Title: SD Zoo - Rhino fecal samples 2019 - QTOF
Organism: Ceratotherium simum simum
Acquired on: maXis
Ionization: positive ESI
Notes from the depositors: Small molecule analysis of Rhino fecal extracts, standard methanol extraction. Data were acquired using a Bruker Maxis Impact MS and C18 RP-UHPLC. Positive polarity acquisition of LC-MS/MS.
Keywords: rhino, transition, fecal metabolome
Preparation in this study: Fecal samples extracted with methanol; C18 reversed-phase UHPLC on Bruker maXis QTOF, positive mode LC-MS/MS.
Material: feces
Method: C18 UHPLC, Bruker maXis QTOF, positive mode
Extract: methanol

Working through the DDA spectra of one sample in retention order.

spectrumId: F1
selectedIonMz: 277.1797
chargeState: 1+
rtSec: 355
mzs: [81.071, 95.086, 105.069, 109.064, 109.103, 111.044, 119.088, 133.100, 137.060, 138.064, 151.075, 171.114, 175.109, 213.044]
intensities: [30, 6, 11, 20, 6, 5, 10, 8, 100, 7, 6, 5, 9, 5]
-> Ion formula C17H25O3+; adduct and structure open.

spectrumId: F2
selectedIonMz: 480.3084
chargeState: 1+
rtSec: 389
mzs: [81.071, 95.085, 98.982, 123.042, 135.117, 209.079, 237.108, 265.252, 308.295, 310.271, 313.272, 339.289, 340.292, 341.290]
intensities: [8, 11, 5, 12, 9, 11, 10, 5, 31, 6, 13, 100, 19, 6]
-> [M+H]+ of LPE 18:1, C23H46NO7P (rule-based lipid annotation).

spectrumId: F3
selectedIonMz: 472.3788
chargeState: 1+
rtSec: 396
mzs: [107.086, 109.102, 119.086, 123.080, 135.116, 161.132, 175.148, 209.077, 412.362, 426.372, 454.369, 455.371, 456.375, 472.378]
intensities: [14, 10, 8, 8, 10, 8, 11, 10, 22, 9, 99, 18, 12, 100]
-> Ion formula C30H50NO3+; adduct and structure open.

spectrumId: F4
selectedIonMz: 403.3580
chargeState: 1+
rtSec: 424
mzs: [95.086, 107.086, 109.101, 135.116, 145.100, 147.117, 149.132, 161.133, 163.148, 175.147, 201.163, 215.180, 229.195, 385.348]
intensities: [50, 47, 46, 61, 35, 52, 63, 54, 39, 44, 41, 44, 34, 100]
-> Main product ions: 385.348 C27H45O+, 149.132 C11H17+, 135.116 C10H15+. Ion formula C27H47O2+; adduct and structure open.
Candidates, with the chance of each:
0.06 CC(CO)CCCC(C)C1CCC2C3CCC4CC(O)CCC4(C)C3CC(O)C12C as [M+H-H2O]+ (in silico)
0.04 26-hydroxycholesterol, CC(CO)CCCC(C)C1CCC2C3CC=C4CC(O)CCC4(C)C3CCC12C as [M+H]+
0.04 CC(CO)CCCC(C)C1CCC2C3CC(O)C4CC(O)CCC4(C)C3CCC12C as [M+H-H2O]+
0.86 none of these

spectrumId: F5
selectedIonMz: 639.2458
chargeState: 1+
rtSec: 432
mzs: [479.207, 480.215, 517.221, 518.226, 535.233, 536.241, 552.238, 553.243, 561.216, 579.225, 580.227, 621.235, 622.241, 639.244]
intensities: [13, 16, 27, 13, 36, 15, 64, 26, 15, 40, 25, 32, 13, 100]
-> Assigned ions: 621.235 C35H33N4O7+, 579.225 C33H31N4O6+, 552.238 C34H34NO6+. Ion C35H35N4O8+, likely [M+H]+ of C35H34N4O8; structure open.

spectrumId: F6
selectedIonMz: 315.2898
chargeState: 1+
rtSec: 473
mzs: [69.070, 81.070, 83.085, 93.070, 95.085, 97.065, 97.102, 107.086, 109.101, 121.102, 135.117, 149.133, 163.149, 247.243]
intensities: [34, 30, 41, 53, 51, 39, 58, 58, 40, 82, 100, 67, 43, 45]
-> Fragment formulas: 149.133 C11H17+, 135.117 C10H15+, 121.102 C9H13+, 107.086 C8H11+. Ion C19H39O3+, likely [M+H]+ of C19H38O3; structure open.
